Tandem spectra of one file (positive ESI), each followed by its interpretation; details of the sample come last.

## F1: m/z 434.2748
209.1534  100 C13H21O2+
191.1432  40 C13H19O+
153.0913  39 C9H13O2+
227.1638  29 C13H23O3+
173.1327  26 C13H17+
133.1013  20 C10H13+
95.0497  18 C6H7O+
147.1167  11 C11H15+
99.0446  11 C5H7O2+
151.1114  10 C10H15O+
296.1608  10
149.1311  8
165.1273  8 C11H17O+
139.1122  7 C9H15O+
274.1878  6
58.0753  6
279.7520  6
51.0273  5
Identity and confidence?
Ion C21H40NO8+, likely [M+NH4]+ of C21H36O8; structure open. (p = 0.93). RT 3.8 min.

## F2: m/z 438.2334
223.1328  100 C13H19O3+
241.1434  59 C13H21O4+
177.1274  25 C12H17O+
259.1538  24 C13H23O5+
179.1430  9 C12H19O+
197.1177  8 C11H17O3+
119.0854  8 C9H11+
161.1331  7 C12H17+
195.1387  4
337.3665  3
241.1682  3
159.1170  3
85.0292  3
205.1229  3
375.2416  2
145.0499  2
149.1337  2
119.0788  2
95.0862  2
356.6591  2
379.9645  2
58.0311  1
Identity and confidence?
Ion C19H36NO10+, likely [M+NH4]+ of C19H32O10; structure open. (p = 0.99). RT 2.8 min.

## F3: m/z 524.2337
185.0808  100 C9H13O4+
209.0806  22 C11H13O4+
227.0911  18 C11H15O5+
281.1006  17
115.0399  9 C5H7O3+
133.0495  9 C5H9O4+
197.0812  8 C10H13O4+
51.9880  6
69.9868  6
66.9311  6
Identity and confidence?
Ion C22H38NO13+, likely [M+NH4]+ of C22H34O13; structure open. (p = 0.97). RT 3.7 min.

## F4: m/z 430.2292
119.1069  100 C6H15O2+
115.0393  45 C5H7O3+
73.0291  31 C3H5O2+
63.0448  30 C2H7O2+
97.0289  30 C5H5O2+
85.0290  18 C4H5O2+
145.0495  17 C6H9O4+
133.0499  16 C5H9O4+
127.0391  12 C6H7O3+
57.0343  9 C3H5O+
241.0714  5
259.0822  5
223.0600  4
69.0342  4
337.3830  3
163.0600  3
295.1025  3
57.0708  3
281.1598  3
87.0445  2
61.0291  2
141.0317  2
197.1367  2
209.8046  2
211.7808  2
Best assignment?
Ion C17H36NO11+, likely [M+NH4]+ of C17H32O11; structure open. Class: Fatty Acyls. (p = 0.95). RT 4.0 min.

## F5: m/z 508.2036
215.0703  100 C13H11O3+
179.0704  38 C10H11O3+
311.1122  23 C15H19O7+
257.0807  20 C15H13O4+
229.0858  18 C14H13O3+
233.0805  17 C13H13O4+
177.0549  15 C10H9O3+
191.0706  15 C11H11O3+
275.0911  14 C15H15O5+
293.1020  10
221.0804  8 C12H13O4+
187.0746  7 C12H11O2+
103.0395  7 C4H7O3+
245.0797  7
239.0704  6 C15H11O3+
85.0293  6 C4H5O2+
132.1027  5
147.0448  5 C9H7O2+
200.0482  4
173.0606  4 C11H9O2+
228.0790  4
145.0500  4
247.0969  3
127.0399  3
193.0868  3
86.0971  3
263.0924  3
203.0711  2
251.0919  2
205.0858  2
211.0766  2
225.0551  2
153.0550  2
122.0717  2
180.0872  2
201.0554  2
What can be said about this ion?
Ion C21H34NO13+, likely [M+NH4]+ of C21H30O13; structure open. (p = 0.98). RT 2.0 min.

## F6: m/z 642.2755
209.0807  100 C11H13O4+
224.1126  22 C8H18NO6+
177.0544  18 C10H9O3+
181.0857  16 C10H13O3+
601.1321  14
62.0608  12
149.0596  12 C9H9O2+
153.0912  4 C9H13O2+
121.0648  3
311.0518  3
93.0342  3
393.0386  2
410.2258  2
80.8851  2
What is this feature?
Ion formula C30H44NO14+; adduct and structure open. (p = 0.95). RT 3.9 min.

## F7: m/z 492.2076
179.0702  100 C10H11O3+
89.0602  58 C4H9O2+
147.0440  47 C9H7O2+
145.0494  14 C6H9O4+
97.0288  14 C5H5O2+
127.0391  12 C6H7O3+
109.0287  9 C6H5O2+
221.0812  8 C12H13O4+
131.0494  5 C9H7O+
287.0927  5
163.0749  5 C10H11O2+
135.0653  4 C5H11O4+
71.0498  4 C4H7O+
261.0967  4 C11H17O7+
85.0289  4 C4H5O2+
161.0598  4
269.0819  3
217.0710  2
189.0548  2
245.0814  2
111.0443  2
69.0341  2
99.0445  2
168.0648  2
219.0867  2
191.0698  2
305.1032  2
103.0391  1
197.0811  1
421.1443  1
383.2805  1
352.8003  1
252.8915  1
406.1741  1
Identity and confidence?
Ion C21H34NO12+, likely [M+NH4]+ of C21H30O12; structure open. (p = 0.97). RT 3.9 min.

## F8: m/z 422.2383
225.1484  100 C13H21O3+
161.1325  92 C12H17+
179.1430  45 C12H19O+
207.1380  22 C13H19O2+
119.0857  14 C9H11+
105.0702  10 C8H9+
225.1121  7 C12H17O4+
85.0290  5 C4H5O2+
121.1012  3
197.1535  2
145.0494  2
127.0392  2
243.1593  2
107.0859  1
151.0755  1
97.0288  1
Best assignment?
Ion C19H36NO9+, likely [M+NH4]+ of C19H32O9; structure open. (p = 0.99). RT 3.9 min.

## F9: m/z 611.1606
473.1080  100 C23H21O11+
341.0657  71 C18H13O7+
395.0757  66
425.0865  54
443.0974  51 C22H19O10+
455.0974  44
497.1082  36 C25H21O11+
353.0657  35 C19H13O7+
371.0763  34 C19H15O8+
437.0865  33
419.0752  29
557.1291  28 C27H25O13+
407.0765  26
539.1183  25 C27H23O12+
365.0663  21
575.1401  20 C27H27O14+
527.1193  19 C26H23O12+
323.0542  17 C18H11O6+
491.1185  15 C23H23O12+
515.1201  15 C25H23O12+
311.0538  14 C17H11O6+
521.1144  11 C20H25O16+
479.0955  11 C25H19O10+
461.0945  9 C18H21O14+
593.1462  9
377.0651  9
545.1300  5 C26H25O13+
381.0956  5 C21H17O7+
503.0974  5
509.1088  4 C26H21O11+
379.0790  4
391.0775  3
329.0651  3
383.0788  3
431.0833  3
449.0906  3
Best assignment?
Ion formula C27H31O16+; adduct and structure open. (p = 1.00). RT 3.6 min.

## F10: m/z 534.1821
179.0702  100 C10H11O3+
215.0551  89 C9H11O6+
355.1029  28 C16H19O9+
147.0441  20 C9H7O2+
169.0494  12 C8H9O4+
153.0555  10 C8H9O3+
337.3684  8
85.0290  6 C4H5O2+
226.0293  5
355.1419  4
67.0919  3
Which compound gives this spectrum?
Best ion formula, uncertain: C22H32NO14+. This ion alone may not settle the call. (p = 0.70). RT 3.4 min.

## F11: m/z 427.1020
287.0554  100 C15H11O6+
139.0391  87 C7H7O3+
275.0541  67 C14H11O6+
409.0908  46 C22H17O8+
283.0597  30 C16H11O5+
257.0451  29 C14H9O5+
259.0605  29 C14H11O5+
123.0446  22 C7H7O2+
247.0598  18 C13H11O5+
301.0692  17
233.0439  16 C12H9O5+
393.0225  11
265.1569  11
353.9572  11
225.2875  9
60.0231  9
99.0353  9
58.0630  9
61.8983  9
57.0609  9
Identity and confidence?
Ion C22H19O9+, likely [M+H]+ of C22H18O9; structure open. (p = 0.93). RT 3.5 min.

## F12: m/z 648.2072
648.2081  100 C34H34NO12+ (precursor)
478.1495  81 C26H24NO8+
316.1174  74 C17H18NO5+
326.1019  56 C18H16NO5+
358.1299  50 C19H20NO6+
179.0703  35 C10H11O3+
196.0968  34 C10H14NO3+
301.0715  17 C16H13O6+
461.1238  17 C26H21O8+
163.0398  16 C9H7O3+
340.1186  14 C19H18NO5+
139.0390  11 C7H7O3+
298.1074  11 C17H16NO4+
341.1000  10
70.0662  9
299.0910  9 C17H15O5+
323.0934  8 C19H15O5+
Which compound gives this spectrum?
Ion C34H34NO12+, likely [M+H]+ of C34H33NO12; structure open. (p = 0.93). RT 3.3 min.

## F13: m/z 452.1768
133.0496  100 C5H9O4+
115.0392  94 C5H7O3+
87.0446  42 C4H7O2+
165.0548  40 C9H9O3+
97.0288  38 C5H5O2+
141.0546  33 C7H9O3+
150.0758  26 C5H12NO4+
237.0753  25 C12H13O5+
85.0289  17 C4H5O2+
219.0659  16 C12H11O4+
69.0342  16 C4H5O+
145.0500  10 C6H9O4+
177.0551  9 C10H9O3+
267.0857  8
183.0651  7 C9H11O4+
207.0658  7 C11H11O4+
127.0388  6 C6H7O3+
109.0289  6 C6H5O2+
277.0906  5 C11H17O8+
93.0806  4
145.0615  4
110.9843  4
63.0732  4
85.9185  4
115.1305  4
What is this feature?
Ion formula C18H30NO12+; adduct and structure open. (p = 1.00). RT 2.0 min.

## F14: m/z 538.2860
209.1536  100 C13H21O2+
227.1643  65 C13H23O3+
191.1429  52 C13H19O+
139.1117  41 C9H15O+
115.0391  30 C5H7O3+
133.0495  24 C5H9O4+
133.1014  23 C10H13+
153.0912  21 C9H13O2+
173.1324  19 C13H17+
97.0288  13 C5H5O2+
87.0446  12 C4H7O2+
99.0446  9 C5H7O2+
147.1167  8 C11H15+
69.0341  7 C4H5O+
109.0654  7 C7H9O+
97.0650  7 C6H9O+
95.0497  6 C6H7O+
149.1327  6 C11H17+
165.1273  6 C11H17O+
109.1016  6 C8H13+
85.0293  6 C4H5O2+
171.1016  5 C9H15O3+
121.1015  4
163.1488  4
145.0494  3
135.1169  3
123.0809  3
167.1438  3
119.0855  3
446.3332  2
323.3967  2
85.0657  2
What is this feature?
Ion C24H44NO12+, likely [M+NH4]+ of C24H40O12; structure open. (p = 0.98). RT 3.8 min.

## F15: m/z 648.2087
648.2078  100 C34H34NO12+ (precursor)
358.1283  76 C19H20NO6+
478.1501  67 C26H24NO8+
316.1177  54 C17H18NO5+
326.1023  47 C18H16NO5+
179.0701  29 C10H11O3+
196.0968  25 C10H14NO3+
341.1016  18 C19H17O6+
163.0391  17 C9H7O3+
461.1231  14 C26H21O8+
323.0923  12 C19H15O5+
340.1198  11 C19H18NO5+
301.0708  11 C16H13O6+
191.0701  10 C11H11O3+
299.0909  8 C17H15O5+
70.0658  8 C4H8N+
298.1082  8 C17H16NO4+
208.0964  7 C11H14NO3+
139.0393  7 C7H7O3+
259.0605  6 C14H11O5+
123.0445  6 C7H7O2+
238.1062  5
322.1078  5 C19H16NO4+
339.0854  5 C19H15O6+
311.0904  5 C18H15O5+
313.1065  5 C18H17O5+
161.0599  5 C10H9O2+
328.1178  4 C18H18NO5+
178.0858  4 C10H12NO2+
308.0895  4
309.0765  4 C18H13O5+
151.0391  4 C8H7O3+
409.0977  4
630.1961  3 C34H32NO11+
496.1553  3 C33H22NO4+
177.0549  3 C10H9O3+
Annotation?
Ion C34H34NO12+, likely [M+H]+ of C34H33NO12; structure open. (p = 0.93). RT 2.0 min.

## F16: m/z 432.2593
207.1381  100 C13H19O2+
149.0960  16 C10H13O+
189.1279  12 C13H17O+
161.1324  8 C12H17+
225.1484  7 C13H21O3+
123.0808  6 C8H11O+
95.0858  6 C7H11+
163.1120  6 C11H15O+
113.0602  5 C6H9O2+
135.1172  5 C10H15+
280.2813  3
171.0273  3
299.0542  3
179.1449  3
255.8783  3
What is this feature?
Ion C21H38NO8+, likely [M+NH4]+ of C21H34O8; structure open. (p = 0.94). RT 3.9 min.

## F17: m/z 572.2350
137.0598  100 C8H9O2+
345.1333  73 C19H21O6+
309.1121  21 C19H17O4+
327.1229  14
285.1120  13 C17H17O4+
297.1119  8 C18H17O4+
311.1280  8 C19H19O4+
191.0704  6 C11H11O3+
277.0858  4
85.0291  4
175.0754  3
299.1283  3
329.1389  3
203.0699  3
357.1345  3
279.1015  2
295.0963  2
221.0809  2
265.0867  2
145.0496  2
309.0784  1
341.1375  1
315.1233  1
127.0393  1
273.1128  1
284.1039  1
323.1269  1
What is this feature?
Ion C26H38NO13+, likely [M+NH4]+ of C26H34O13; structure open. (p = 0.98). RT 3.8 min.
Possible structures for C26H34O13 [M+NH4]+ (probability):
  COc1cc(C2OCC(O)(Cc3ccc(OC4OC(CO)C(O)C(O)C4O)c(OC)c3)C2(O)CO)ccc1O, p=0.06
  COc1cc(CC2(O)COC(c3ccc(OC4OC(CO)C(O)C(O)C4O)c(OC)c3)C2(O)CO)ccc1O, p=0.04
  something else, p=0.90

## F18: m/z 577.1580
457.1131  100 C23H21O10+
379.0811  83 C21H15O7+
427.1031  66 C22H19O9+
481.1126  64 C25H21O10+
409.0916  63 C22H17O8+
541.1339  46 C27H25O12+
523.1236  43 C27H23O11+
559.1424  42 C27H27O13+
325.0706  40 C18H13O6+
439.1024  39 C23H19O9+
499.1237  38 C25H23O11+
421.0910  33
511.1232  30 C26H23O11+
403.0813  26
391.0807  21
463.1024  21 C25H19O9+
349.0712  21 C20H13O6+
505.1107  16
529.1343  14 C26H25O12+
295.0599  12 C17H11O5+
247.0607  12 C13H11O5+
163.0392  10 C9H7O3+
337.0694  10 C19H13O6+
361.0680  9
407.0773  9
123.0438  9 C7H7O2+
433.0893  9
445.0949  8
493.1178  8
287.0579  8
307.0636  8
135.0450  7 C8H7O2+
271.0626  7
487.1092  7 C20H23O14+
289.0739  6
425.0901  5
What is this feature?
Ion formula C27H29O14+; adduct and structure open. (p = 1.00). RT 3.8 min.

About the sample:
Organism: Phoenix dactylifera
Instrument: Orbitrap Fusion
Sample: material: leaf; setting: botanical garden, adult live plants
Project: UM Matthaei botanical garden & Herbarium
